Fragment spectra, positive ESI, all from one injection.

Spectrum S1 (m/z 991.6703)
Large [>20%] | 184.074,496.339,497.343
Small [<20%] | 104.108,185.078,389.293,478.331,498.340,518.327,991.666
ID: Composition C48H101N2O14P2+; not identified further. Estimated probability 0.98. Elutes at 362 s.
Annotated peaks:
- 104.108: C5H14NO+
- 184.074: C5H15NO4P+
- 991.666: precursor

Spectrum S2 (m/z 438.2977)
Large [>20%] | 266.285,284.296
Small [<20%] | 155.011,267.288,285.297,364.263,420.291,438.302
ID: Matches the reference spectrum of LPE O-16:1: C21H44NO6P, ion [M+H]+. Double-bond position and branching are not determined. Class: ether lysophosphatidylethanolamine. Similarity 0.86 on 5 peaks. Elutes at 370 s.
Annotated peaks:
- 155.011: C3H8O5P+
- 266.285: C18H36N+
- 284.296: C18H38NO+
- 364.263: C18H39NO4P+ (C3H6O2 lost)
- 420.291: C21H43NO5P+ (H2O lost)
- 438.302: precursor

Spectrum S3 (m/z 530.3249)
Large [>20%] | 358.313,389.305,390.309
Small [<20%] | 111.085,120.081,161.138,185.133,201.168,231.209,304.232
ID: [M+H]+ of LPE 22:4, C27H48NO7P (rule-based lipid annotation). Elutes at 374 s.
Annotated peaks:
- 120.081: C8H10N+
- 185.133: C14H17+
- 358.313: C24H40NO+
- 389.305: C25H41O3+

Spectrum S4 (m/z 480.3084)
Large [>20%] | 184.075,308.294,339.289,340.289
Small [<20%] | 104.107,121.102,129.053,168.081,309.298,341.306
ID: Composition C23H47NO7P+; not identified further. Estimated probability 1.00. Elutes at 387 s.
Annotated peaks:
- 104.107: C5H14NO+
- 121.102: C9H13+
- 168.081: C12H10N+
- 308.294: C20H38NO+
- 339.289: C21H39O3+
- 341.306: C21H41O3+

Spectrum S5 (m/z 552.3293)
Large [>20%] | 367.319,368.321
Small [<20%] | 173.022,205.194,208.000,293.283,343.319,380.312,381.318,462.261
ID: Composition C26H51NO9P+; not identified further. Class: Glycerophospholipids. Estimated probability 1.00. Elutes at 388 s.
Annotated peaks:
- 173.022: C3H10O6P+
- 205.194: C15H25+
- 208.000: C5H7NO6P+
- 293.283: C20H37O+
- 367.319: C23H43O3+
- 462.261: C22H41NO7P+ (C4H10O2 lost)

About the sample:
Source: Oculina patagonica
Acquired on: maXis
Treatment: coral with the two vibrios in separate membranes
Method: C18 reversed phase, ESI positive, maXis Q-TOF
Material: coral tissue
Setting: 20 °C
Title: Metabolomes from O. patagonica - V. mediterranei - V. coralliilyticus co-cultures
